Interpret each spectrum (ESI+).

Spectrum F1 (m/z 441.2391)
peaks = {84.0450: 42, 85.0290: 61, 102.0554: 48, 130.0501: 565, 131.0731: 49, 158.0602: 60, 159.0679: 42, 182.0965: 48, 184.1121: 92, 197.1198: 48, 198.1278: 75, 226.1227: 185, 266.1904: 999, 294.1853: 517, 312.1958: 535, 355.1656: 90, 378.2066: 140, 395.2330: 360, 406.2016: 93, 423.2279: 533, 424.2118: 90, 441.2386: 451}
Composition C25H33N2O5+; not identified further. Elutes at 273 s.
Peak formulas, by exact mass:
- 441.2386 precursor
- 423.2279 C25H31N2O4+
- 406.2016 C25H28NO4+
- 395.2330 C24H31N2O3+
- 378.2066 C24H28NO3+
- 355.1656 C20H23N2O4+
- 312.1958 C20H26NO2+
- 294.1853 C20H24NO+
- 266.1904 C19H24N+
- 226.1227 C15H16NO+
- 198.1278 C14H16N+
- 184.1121 C13H14N+
- 182.0965 C13H12N+
- 158.0602 C10H8NO+
- 130.0501 C5H8NO3+
- 102.0554 C4H8NO2+
- 85.0290 C4H5O2+
- 84.0450 C4H6NO+

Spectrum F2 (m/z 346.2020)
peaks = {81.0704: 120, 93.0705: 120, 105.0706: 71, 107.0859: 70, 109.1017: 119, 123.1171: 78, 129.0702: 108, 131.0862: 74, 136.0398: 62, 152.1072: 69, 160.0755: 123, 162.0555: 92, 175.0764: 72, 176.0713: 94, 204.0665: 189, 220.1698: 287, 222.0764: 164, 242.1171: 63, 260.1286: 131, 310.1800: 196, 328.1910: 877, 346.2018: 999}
Composition C20H28NO4+; not identified further. Elutes at 239 s.
Peak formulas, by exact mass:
- 346.2018 precursor
- 328.1910 C20H26NO3+
- 260.1286 C15H18NO3+
- 222.0764 C11H12NO4+
- 220.1698 C14H22NO+
- 204.0665 C11H10NO3+
- 176.0713 C10H10NO2+
- 175.0764 C11H11O2+
- 162.0555 C9H8NO2+
- 160.0755 C10H10NO+
- 152.1072 C9H14NO+
- 136.0398 C7H6NO2+
- 131.0862 C10H11+
- 129.0702 C10H9+
- 123.1171 C9H15+
- 109.1017 C8H13+
- 107.0859 C8H11+
- 105.0706 C8H9+
- 93.0705 C7H9+
- 81.0704 C6H9+

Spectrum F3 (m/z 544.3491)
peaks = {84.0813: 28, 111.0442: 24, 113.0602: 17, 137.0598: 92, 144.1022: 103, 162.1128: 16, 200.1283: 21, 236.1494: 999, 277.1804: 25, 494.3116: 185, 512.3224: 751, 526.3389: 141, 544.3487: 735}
Best ion formula, uncertain: C28H50NO9+. Another ion of the same compound would help confirm this. Elutes at 271 s.
Peak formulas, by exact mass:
- 544.3487 precursor
- 526.3389 C28H48NO8+
- 512.3224 C27H46NO8+
- 494.3116 C27H44NO7+
- 236.1494 C10H22NO5+
- 144.1022 C7H14NO2+
- 137.0598 C8H9O2+

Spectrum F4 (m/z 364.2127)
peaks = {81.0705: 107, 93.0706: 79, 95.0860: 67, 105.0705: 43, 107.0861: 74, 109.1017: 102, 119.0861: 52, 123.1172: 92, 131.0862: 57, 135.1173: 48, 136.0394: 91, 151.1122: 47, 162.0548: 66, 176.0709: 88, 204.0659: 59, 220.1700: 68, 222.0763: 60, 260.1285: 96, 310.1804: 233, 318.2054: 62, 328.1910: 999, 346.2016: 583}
Composition C20H30NO5+; not identified further. Elutes at 239 s.
Peak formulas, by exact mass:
- 346.2016 C20H28NO4+
- 328.1910 C20H26NO3+
- 310.1804 C20H24NO2+
- 260.1285 C15H18NO3+
- 222.0763 C11H12NO4+
- 220.1700 C14H22NO+
- 204.0659 C11H10NO3+
- 176.0709 C10H10NO2+
- 162.0548 C9H8NO2+
- 151.1122 C10H15O+
- 136.0394 C7H6NO2+
- 135.1173 C10H15+
- 131.0862 C10H11+
- 123.1172 C9H15+
- 119.0861 C9H11+
- 109.1017 C8H13+
- 107.0861 C8H11+
- 105.0705 C8H9+
- 95.0860 C7H11+
- 93.0706 C7H9+
- 81.0705 C6H9+

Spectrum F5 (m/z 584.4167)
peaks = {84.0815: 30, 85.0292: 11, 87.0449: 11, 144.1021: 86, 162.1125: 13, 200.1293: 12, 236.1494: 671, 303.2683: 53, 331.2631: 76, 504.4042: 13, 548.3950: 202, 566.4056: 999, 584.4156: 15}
Level 4: C32H57NO8 | [M+H]+. Elutes at 275 s.
Peak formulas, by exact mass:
- 584.4156 precursor
- 566.4056 C32H56NO7+
- 548.3950 C32H54NO6+
- 303.2683 C21H35O+
- 236.1494 C10H22NO5+
- 144.1021 C7H14NO2+

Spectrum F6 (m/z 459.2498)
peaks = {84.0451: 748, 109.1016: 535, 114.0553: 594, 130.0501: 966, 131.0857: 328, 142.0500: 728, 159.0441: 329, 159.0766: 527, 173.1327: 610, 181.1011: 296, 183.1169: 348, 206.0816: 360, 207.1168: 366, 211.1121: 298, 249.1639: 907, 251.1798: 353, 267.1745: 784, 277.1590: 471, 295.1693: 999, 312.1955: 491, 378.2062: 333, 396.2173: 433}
Best ion formula, uncertain: C25H35N2O6+. Another ion of the same compound would help confirm this. Elutes at 272 s.
Peak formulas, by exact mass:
- 396.2173 C24H30NO4+
- 378.2062 C21H30O6+•
- 295.1693 C20H23O2+
- 277.1590 C20H21O+
- 267.1745 C19H23O+
- 251.1798 C19H23+
- 249.1639 C19H21+
- 211.1121 C15H15O+
- 207.1168 C16H15+
- 206.0816 C11H12NO3+
- 183.1169 C14H15+
- 181.1011 C14H13+
- 173.1327 C13H17+
- 159.0766 C6H11N2O3+
- 159.0441 C10H7O2+
- 142.0500 C6H8NO3+
- 131.0857 C10H11+
- 130.0501 C5H8NO3+
- 114.0553 C5H8NO2+
- 109.1016 C8H13+
- 84.0451 C4H6NO+

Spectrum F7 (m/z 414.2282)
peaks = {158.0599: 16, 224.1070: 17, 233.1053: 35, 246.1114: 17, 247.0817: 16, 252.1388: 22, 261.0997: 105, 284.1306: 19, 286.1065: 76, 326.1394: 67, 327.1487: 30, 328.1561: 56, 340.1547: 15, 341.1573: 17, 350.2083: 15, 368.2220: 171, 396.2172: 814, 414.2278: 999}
Composition C24H32NO5+; not identified further. Elutes at 281 s.
Peak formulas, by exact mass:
- 414.2278 precursor
- 396.2172 C24H30NO4+
- 368.2220 C23H30NO3+
- 328.1561 C19H22NO4+
- 326.1394 C19H20NO4+
- 261.0997 C14H15NO4+•

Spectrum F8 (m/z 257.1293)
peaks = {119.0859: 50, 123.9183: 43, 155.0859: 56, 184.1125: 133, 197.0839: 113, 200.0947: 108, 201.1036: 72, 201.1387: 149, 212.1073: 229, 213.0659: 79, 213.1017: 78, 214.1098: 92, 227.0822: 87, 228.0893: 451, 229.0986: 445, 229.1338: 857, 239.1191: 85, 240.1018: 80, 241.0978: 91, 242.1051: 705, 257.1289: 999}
Composition C15H17N2O2+; not identified further. Elutes at 262 s.
Peak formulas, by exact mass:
- 257.1289 precursor
- 242.1051 C14H14N2O2+•
- 241.0978 C14H13N2O2+
- 239.1191 C15H15N2O+
- 229.1338 C14H17N2O+
- 229.0986 C13H13N2O2+
- 228.0893 C13H12N2O2+•
- 227.0822 C13H11N2O2+
- 213.0659 C12H9N2O2+
- 212.1073 C14H14NO+
- 201.1387 C13H17N2+
- 201.1036 C12H13N2O+
- 200.0947 C12H12N2O+•
- 197.0839 C13H11NO+•
- 184.1125 C13H14N+
- 155.0859 C12H11+
- 119.0859 C9H11+

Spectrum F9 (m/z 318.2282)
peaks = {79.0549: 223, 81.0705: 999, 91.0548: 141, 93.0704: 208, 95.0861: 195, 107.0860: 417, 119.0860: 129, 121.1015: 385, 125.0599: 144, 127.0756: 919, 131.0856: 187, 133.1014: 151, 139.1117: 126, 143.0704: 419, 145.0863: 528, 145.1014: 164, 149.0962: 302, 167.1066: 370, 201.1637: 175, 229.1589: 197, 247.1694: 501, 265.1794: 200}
Likely formula C16H28O5 ([M+NH4]+, ion C16H32NO5+). Elutes at 228 s.
Peak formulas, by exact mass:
- 247.1694 C16H23O2+
- 229.1589 C16H21O+
- 201.1637 C15H21+
- 167.1066 C10H15O2+
- 149.0962 C10H13O+
- 145.1014 C11H13+
- 145.0863 C7H13O3+
- 143.0704 C7H11O3+
- 139.1117 C9H15O+
- 133.1014 C10H13+
- 131.0856 C10H11+
- 127.0756 C7H11O2+
- 125.0599 C7H9O2+
- 121.1015 C9H13+
- 119.0860 C9H11+
- 107.0860 C8H11+
- 95.0861 C7H11+
- 93.0704 C7H9+
- 91.0548 C7H7+
- 81.0705 C6H9+
- 79.0549 C6H7+

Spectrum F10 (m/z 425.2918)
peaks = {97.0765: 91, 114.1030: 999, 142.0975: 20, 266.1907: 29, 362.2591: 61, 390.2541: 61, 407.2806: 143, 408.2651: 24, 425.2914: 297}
Best ion formula, uncertain: C25H37N4O2+. Elutes at 238 s.
Peak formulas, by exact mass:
- 425.2914 precursor
- 407.2806 C25H35N4O+
- 390.2541 C25H32N3O+
- 114.1030 C5H12N3+
- 97.0765 C5H9N2+

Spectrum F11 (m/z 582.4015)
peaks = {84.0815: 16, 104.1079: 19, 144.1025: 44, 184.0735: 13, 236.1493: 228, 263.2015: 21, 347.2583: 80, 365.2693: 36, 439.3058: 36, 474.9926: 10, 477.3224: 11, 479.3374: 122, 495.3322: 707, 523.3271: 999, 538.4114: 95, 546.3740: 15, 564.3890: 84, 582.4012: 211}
Formula only (level 4): C32H55NO8, [M+H]+. Elutes at 292 s.
Peak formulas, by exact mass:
- 582.4012 precursor
- 538.4114 C31H56NO6+
- 523.3271 C29H47O8+
- 495.3322 C28H47O7+
- 479.3374 C28H47O6+
- 347.2583 C22H35O3+
- 236.1493 C10H22NO5+
- 144.1025 C7H14NO2+

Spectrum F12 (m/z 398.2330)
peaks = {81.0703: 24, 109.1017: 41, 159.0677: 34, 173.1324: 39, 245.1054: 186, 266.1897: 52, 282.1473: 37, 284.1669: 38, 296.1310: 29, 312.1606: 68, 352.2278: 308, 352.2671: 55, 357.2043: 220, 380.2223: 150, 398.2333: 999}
Composition C24H32NO4+; not identified further. Elutes at 292 s.
Peak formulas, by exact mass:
- 398.2333 precursor
- 380.2223 C24H30NO3+
- 352.2278 C23H30NO2+
- 312.1606 C19H22NO3+
- 245.1054 C14H15NO3+•
- 173.1324 C13H17+
- 159.0677 C10H9NO+•
- 109.1017 C8H13+
- 81.0703 C6H9+

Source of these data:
Source: Stachytarpheta cayennensis
Instrument: Q Exactive
Preparation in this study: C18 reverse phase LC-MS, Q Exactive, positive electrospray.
Sample: material: plant; extract: methanol-water (4:1); latitude and longitude as deposited: 21.64 N, 158.07 W; method: C18 reverse phase, positive mode, Q Exactive
Title: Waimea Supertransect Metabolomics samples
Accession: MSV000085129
